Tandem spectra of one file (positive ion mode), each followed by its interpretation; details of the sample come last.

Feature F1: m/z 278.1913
strong [over 40%]	191.0865 [C15H11+ loss of C5H13N]	218.1089	105.0710 [C8H9+]	233.1330 [C18H17+ loss of C2H7N]	117.0700 [C9H9+]	179.0857 [C14H11+ loss of C6H13N]
medium [10 to 40%]	205.1011 [C16H13+ (*C=C1c2ccccc2CCc2ccccc21)]	192.0923	91.0547 [C7H7+ benzyl/tropylium]	155.0862 [C12H11+]	204.0927	178.0800	203.0866	278.1924 [precursor]	129.0698 [C10H9+]	115.0548 [C9H7+]	193.1019 [C15H13+ loss of C5H11N]	234.1373	95.0854	219.1135	217.1003
weak [up to 10%]	128.0629
Level 2: Amitriptyline | C20H23N | [M+H]+ | CN(C)CCC=C1c2ccccc2CCc2ccccc21. Retention 6.7 min.

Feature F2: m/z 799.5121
strong [over 40%]	411.2511
medium [10 to 40%]	412.2540	413.2646 [C24H38NaO4+]
weak [up to 10%]	414.2689	426.2544	445.2254	427.2133	429.2616	430.2573
The ion is C48H72NaO8+. Retention 5.8 min.

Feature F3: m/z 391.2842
strong [over 40%]	309.2578 [C23H33+ loss of CH6O4]	145.1015 [C11H13+]	355.2625 [C24H35O2+ loss of 2 H2O]	179.0344
medium [10 to 40%]	149.1329 [C11H17+]	325.2517	147.1169 [C11H15+]	199.1494 [C15H19+]	213.1646 [C16H21+]	159.1160 [C12H15+]	201.1644 [C15H21+]	337.2514 [C24H33O+ loss of 3 H2O]	215.1796 [C16H23+]	157.1021 [C12H13+]	119.0859 [C9H11+]	143.0850	107.0858 [C8H11+]	133.1026 [C10H13+]	245.1529 [C16H21O2+]	161.1334 [C12H17+]	310.2621	185.1319 [C14H17+]
Level 3: C24H38O4 | [M+H]+ | 12-Ketolithocholic acid or isomer | CC(CCC(=O)O)C1CCC2C3CCC4CC(O)CCC4(C)C3CC(=O)C12C. Retention 5.9 min.

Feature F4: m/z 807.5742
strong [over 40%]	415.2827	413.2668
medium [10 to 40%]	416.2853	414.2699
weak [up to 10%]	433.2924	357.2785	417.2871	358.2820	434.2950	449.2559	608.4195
The ion is C48H80NaO8+. Retention 6.1 min.

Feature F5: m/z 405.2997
strong [over 40%]	309.2570 [C23H33+ loss of C2H8O4]	145.1014 [C11H13+]	355.2611 [C24H35O2+ loss of CH6O2]
medium [10 to 40%]	199.1474 [C15H19+]	213.1648 [C16H21+]	337.2512 [C24H33O+ loss of CH8O3]	149.1326 [C11H17+]	159.1176 [C12H15+]	147.1178 [C11H15+]	369.2776 [C25H37O2+ loss of 2 H2O]	133.1016 [C10H13+]	215.1799 [C16H23+]	201.1647 [C15H21+]	171.1177 [C13H15+]	310.2613	161.1329 [C12H17+]	185.1313	105.0702 [C8H9+]	241.1962 [C18H25+]	227.1803 [C17H23+]	225.1631	245.1536 [C16H21O2+]
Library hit: methyl (3alpha)-3-hydroxy-12-oxocholan-24-oate; C25H40O4; [M+H]+; COC(=O)CCC(C)C1CCC2C3CCC4CC(O)CCC4(C)C3CC(=O)C12C. Retention 6.7 min.

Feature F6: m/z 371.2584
strong [over 40%]	147.1172 [C11H15+]	145.1013 [C11H13+]	199.1485 [C15H19+]	119.0862 [C9H11+]	355.2627
medium [10 to 40%]	213.1639 [C16H21+]	143.0849 [C11H11+]	337.2544	133.1014 [C10H13+]	107.0868 [C8H11+]	159.1156	161.1328 [C12H17+]	227.1788 [C17H23+]	255.2115 [C19H27+]	353.1991	105.0710 [C8H9+]	135.1166 [C10H15+]	201.1642 [C15H21+]	325.2478	215.1799 [C16H23+]	183.1169 [C14H15+]	211.1479 [C16H19+]
The ion is C24H35O3+. Likely class: Steroids and steroid derivatives. Retention 5.8 min.
Ranked candidates: 3,12-Diketocholanic acid, CC(CCC(=O)O)C1CCC2C3CCC4CC(=O)CCC4(C)C3CC(=O)C12C as [M+H-H2O]+ (0.20); 3,7-Diketocholanic acid, CC(CCC(=O)O)C1CCC2C3C(=O)CC4CC(=O)CCC4(C)C3CCC12C as [M+H-H2O]+ (0.05); CC(CC(=O)C(=O)O)C1CCC2C3C(O)CC4CC(O)CCC4(C)C3CCC12C as [M+H-2H2O]+ (in silico) (0.03); not listed (0.72)

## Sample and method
Species: Mus musculus
Instrument: maXis
Treatment: pHMO in drinking water
Method: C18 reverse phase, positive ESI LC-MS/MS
Treatment stage: Treatment
Material: feces
Time: day of treatment: d3
Keywords: Metabolomics
Accession: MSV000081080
